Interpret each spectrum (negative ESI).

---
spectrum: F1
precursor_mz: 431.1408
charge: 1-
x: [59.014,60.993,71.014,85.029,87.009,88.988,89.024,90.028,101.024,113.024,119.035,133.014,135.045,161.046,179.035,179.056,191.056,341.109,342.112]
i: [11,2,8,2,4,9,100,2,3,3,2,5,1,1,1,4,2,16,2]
annotation: ["C2H3O2-",null,"C3H3O2-",null,null,"C2HO4-","C3H5O3-",null,null,null,null,"C4H5O5-",null,null,null,"C6H11O6-",null,"C12H21O11-",null]
Tentative composition C15H27O14-. Collision energy 27.5.

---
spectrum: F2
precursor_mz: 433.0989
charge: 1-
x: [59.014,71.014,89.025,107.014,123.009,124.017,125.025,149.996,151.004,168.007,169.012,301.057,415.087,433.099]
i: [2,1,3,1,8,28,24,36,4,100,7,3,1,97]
annotation: [null,null,null,null,null,"C6H4O3-•","C6H5O3-",null,null,"C7H4O5-•",null,null,null,"C17H21O13- precursor"]
Tentative composition C17H21O13-. Collision energy 27.5.

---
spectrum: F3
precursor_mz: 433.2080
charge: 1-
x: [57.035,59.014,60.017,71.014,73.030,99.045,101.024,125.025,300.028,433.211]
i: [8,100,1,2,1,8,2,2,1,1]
annotation: ["C3H5O-","C2H3O2-",null,null,null,"C5H7O2-",null,null,null,"C20H33O10- precursor"]
The ion is C20H33O10-. Collision energy 27.5.

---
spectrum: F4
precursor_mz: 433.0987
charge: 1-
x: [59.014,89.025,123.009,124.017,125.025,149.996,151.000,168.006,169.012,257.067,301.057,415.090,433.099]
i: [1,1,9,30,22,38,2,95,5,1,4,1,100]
annotation: [null,null,null,"C6H4O3-•","C6H5O3-",null,null,"C7H4O5-•",null,null,null,null,"C17H21O13- precursor"]
Tentative composition C17H21O13-. Collision energy 27.5.

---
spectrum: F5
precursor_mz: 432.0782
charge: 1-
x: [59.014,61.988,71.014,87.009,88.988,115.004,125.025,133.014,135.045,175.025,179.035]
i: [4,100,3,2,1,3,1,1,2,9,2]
annotation: ["C2H3O2-",null,null,null,null,null,null,null,null,"C6H7O6-",null]
Precursor ion composition C16H18NO13-; no structure assigned. Collision energy 27.5.

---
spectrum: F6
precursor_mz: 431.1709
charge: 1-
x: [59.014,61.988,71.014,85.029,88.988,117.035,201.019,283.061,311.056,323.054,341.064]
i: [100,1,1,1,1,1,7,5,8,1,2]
annotation: ["C2H3O2-",null,null,null,null,null,null,"C16H11O5-",null,null,null]
Tentative composition C23H27O8-. Collision energy 27.5.
Chance of each structure for C21H24O6 [M+CH3COO]-: 6',7'-Dihydroxybergamottin, CC(=CCOc1c2ccoc2cc2oc(=O)ccc12)CCC(O)C(C)(C)O 0.22 | CC(=CCOc1c2occc2cc2ccc(=O)oc12)CCC(O)C(C)(C)O 0.04 | other 0.74

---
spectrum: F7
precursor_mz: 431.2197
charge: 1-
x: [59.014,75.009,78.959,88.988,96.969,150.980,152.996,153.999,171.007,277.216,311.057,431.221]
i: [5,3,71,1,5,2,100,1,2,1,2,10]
annotation: ["C2H3O2-",null,"O3P-",null,"H2O4P-",null,"C3H6O5P-",null,null,null,null,"C21H36O7P- precursor"]
[M-H]- of LPA 18:3, C21H37O7P. Collision energy 27.5.

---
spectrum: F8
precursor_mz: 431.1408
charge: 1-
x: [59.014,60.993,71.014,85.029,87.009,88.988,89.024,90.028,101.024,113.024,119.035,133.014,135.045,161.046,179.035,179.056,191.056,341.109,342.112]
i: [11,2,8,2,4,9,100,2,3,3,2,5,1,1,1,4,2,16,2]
annotation: ["C2H3O2-",null,"C3H3O2-",null,null,"C2HO4-","C3H5O3-",null,null,null,null,"C4H5O5-",null,null,null,"C6H11O6-",null,"C12H21O11-",null]
Tentative composition C15H27O14-. Collision energy 27.5.

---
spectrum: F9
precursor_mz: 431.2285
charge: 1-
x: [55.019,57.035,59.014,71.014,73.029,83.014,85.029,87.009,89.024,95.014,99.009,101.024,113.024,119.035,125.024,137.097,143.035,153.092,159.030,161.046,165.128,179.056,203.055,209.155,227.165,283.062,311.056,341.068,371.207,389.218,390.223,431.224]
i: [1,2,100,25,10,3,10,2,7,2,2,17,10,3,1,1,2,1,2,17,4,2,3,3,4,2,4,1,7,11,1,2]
annotation: [null,null,"C2H3O2-","C3H3O2-","C3H5O2-",null,"C4H5O2-",null,"C3H5O3-",null,null,"C4H5O3-","C5H5O3-",null,null,null,null,null,null,"C6H9O5-","C11H17O-",null,null,null,null,null,null,null,"C19H31O7-","C19H33O8-",null,null]
The ion is C21H35O9-. Collision energy 27.5.

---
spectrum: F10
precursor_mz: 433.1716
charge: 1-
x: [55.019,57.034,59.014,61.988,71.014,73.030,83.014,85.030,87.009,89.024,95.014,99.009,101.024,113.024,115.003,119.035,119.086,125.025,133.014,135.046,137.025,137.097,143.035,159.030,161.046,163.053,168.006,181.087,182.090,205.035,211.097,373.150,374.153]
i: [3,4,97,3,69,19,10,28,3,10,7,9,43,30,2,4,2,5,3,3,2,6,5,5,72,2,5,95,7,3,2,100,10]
annotation: [null,"C3H5O-","C2H3O2-",null,"C3H3O2-","C3H5O2-","C4H3O2-","C4H5O2-",null,"C3H5O3-","C5H3O2-","C4H3O3-","C4H5O3-","C5H5O3-",null,null,null,"C6H5O3-",null,null,null,"C9H13O-","C6H7O4-","C6H7O5-","C6H9O5-",null,null,"C10H13O3-",null,null,null,"C17H25O9-",null]
The ion is C19H29O11-. Collision energy 27.5.

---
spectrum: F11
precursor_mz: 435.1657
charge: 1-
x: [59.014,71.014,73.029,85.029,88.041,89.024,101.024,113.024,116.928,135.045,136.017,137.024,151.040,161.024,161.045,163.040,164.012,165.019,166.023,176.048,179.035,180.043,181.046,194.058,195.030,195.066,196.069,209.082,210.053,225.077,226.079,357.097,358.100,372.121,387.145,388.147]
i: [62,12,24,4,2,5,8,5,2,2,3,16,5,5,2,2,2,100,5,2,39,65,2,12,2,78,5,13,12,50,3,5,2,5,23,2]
annotation: ["C2H3O2-","C3H3O2-","C3H5O2-",null,null,"C3H5O3-","C4H5O3-","C5H5O3-",null,null,null,"C7H5O3-","C8H7O3-","C9H5O3-",null,null,null,"C8H5O4-",null,null,"C9H7O4-","C9H8O4-•",null,"C10H10O4-•",null,"C10H11O4-",null,"C11H13O4-","C10H10O5-•","C11H13O5-",null,null,null,null,"C21H23O7-",null]
C22H27O9-; most likely C22H28O9 as [M-H]-. No structure assigned. Collision energy 27.5.
Chance of each structure for C22H28O9 [M-H]-: COc1cc(C(O)C(CO)Oc2c(OC)cc(C=CCO)cc2OC)cc(OC)c1O 0.43 | other 0.57

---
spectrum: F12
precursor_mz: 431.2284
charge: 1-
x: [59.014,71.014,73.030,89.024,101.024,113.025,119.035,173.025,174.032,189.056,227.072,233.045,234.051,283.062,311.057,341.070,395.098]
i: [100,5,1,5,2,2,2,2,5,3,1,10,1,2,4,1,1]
annotation: ["C2H3O2-","C3H3O2-",null,"C3H5O3-",null,null,null,null,null,null,null,"C12H9O5-",null,null,null,null,null]
The ion is C21H35O9-. Collision energy 27.5.

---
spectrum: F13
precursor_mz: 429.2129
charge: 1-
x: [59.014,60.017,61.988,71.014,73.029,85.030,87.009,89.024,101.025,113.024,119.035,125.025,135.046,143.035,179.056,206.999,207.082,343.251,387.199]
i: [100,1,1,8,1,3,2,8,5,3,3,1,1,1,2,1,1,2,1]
annotation: ["C2H3O2-",null,null,"C3H3O2-",null,null,null,"C3H5O3-","C4H5O3-",null,null,null,null,null,null,null,null,null,null]
The ion is C21H33O9-. Collision energy 27.5.

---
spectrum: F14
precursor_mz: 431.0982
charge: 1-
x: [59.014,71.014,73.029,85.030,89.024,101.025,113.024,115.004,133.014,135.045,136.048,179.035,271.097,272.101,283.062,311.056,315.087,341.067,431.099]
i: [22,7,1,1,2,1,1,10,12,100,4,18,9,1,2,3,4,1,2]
annotation: ["C2H3O2-","C3H3O2-",null,null,null,null,null,"C4H3O4-","C4H5O5-","C8H7O2-",null,"C9H7O4-","C16H15O4-",null,null,null,"C17H15O6-",null,"C21H19O10- precursor"]
C21H19O10-; most likely C21H20O10 as [M-H]-. No structure assigned. Collision energy 27.5.

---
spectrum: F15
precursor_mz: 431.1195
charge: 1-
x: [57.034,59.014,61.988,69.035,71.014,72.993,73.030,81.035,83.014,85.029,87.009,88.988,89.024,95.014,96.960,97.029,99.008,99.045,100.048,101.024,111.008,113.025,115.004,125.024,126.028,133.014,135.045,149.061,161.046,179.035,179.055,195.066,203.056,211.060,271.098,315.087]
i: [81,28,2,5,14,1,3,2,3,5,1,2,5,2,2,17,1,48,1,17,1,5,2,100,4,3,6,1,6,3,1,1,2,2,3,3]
annotation: ["C3H5O-","C2H3O2-",null,"C4H5O-","C3H3O2-",null,null,null,null,"C4H5O2-",null,null,null,null,null,"C5H5O2-",null,"C5H7O2-",null,"C4H5O3-",null,"C5H5O3-",null,"C6H5O3-",null,null,null,null,"C6H9O5-",null,null,null,"C8H11O6-",null,null,null]
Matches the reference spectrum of Licoagroside B. Formula C18H24O12, ion [M-H]-, structure c1(OC2OC(COC(=O)CC(C)(O)CC(=O)O)C(O)C(O)C2O)c(C)occc1=O. Regioisomers cannot be ruled out by MS2. Collision energy 27.5.

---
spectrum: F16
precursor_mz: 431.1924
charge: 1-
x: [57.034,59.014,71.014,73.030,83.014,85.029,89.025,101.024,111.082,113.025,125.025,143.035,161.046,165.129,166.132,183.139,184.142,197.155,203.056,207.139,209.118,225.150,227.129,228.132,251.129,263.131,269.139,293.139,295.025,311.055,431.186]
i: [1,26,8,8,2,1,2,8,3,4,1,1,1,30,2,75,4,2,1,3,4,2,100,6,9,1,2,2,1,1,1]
annotation: [null,"C2H3O2-","C3H3O2-","C3H5O2-",null,null,null,"C4H5O3-",null,null,null,null,null,"C11H17O-",null,"C11H19O2-",null,null,null,null,null,null,"C12H19O4-",null,"C14H19O4-",null,null,null,null,null,null]
C20H31O10-; most likely C20H32O10 as [M-H]-. No structure assigned. Collision energy 27.5.

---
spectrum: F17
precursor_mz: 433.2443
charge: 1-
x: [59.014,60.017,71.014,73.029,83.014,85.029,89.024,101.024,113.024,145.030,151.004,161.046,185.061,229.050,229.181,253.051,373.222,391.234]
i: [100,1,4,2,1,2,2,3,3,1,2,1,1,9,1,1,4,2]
annotation: ["C2H3O2-",null,"C3H3O2-",null,null,null,null,null,null,null,null,null,null,"C13H9O4-",null,null,null,null]
The ion is C21H37O9-. Collision energy 27.5.

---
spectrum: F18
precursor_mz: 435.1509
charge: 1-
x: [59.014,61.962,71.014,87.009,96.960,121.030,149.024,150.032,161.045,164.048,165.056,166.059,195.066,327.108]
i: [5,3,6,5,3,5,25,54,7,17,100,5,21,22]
annotation: ["C2H3O2-",null,"C3H3O2-","C3H3O3-",null,"C7H5O2-","C8H5O3-","C8H6O3-•","C6H9O5-","C9H8O3-•","C9H9O3-",null,"C10H11O4-",null]
The ion is C18H27O12-. Collision energy 27.5.
Chance of each structure for C16H24O10 [M+CH3COO]-: COc1cc(C(O)C(O)CO)ccc1OC1OC(CO)C(O)C(O)C1O 0.18 | Guaiacylglycerol 2-glucoside, COc1cc(C(O)C(CO)OC2OC(CO)C(O)C(O)C2O)ccc1O 0.08 | other 0.74

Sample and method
Study organism: Ficus carica
Acquired on: Q Exactive
Study: Reference metabolome of Ficus carica, several tissues, redundant spectra removed
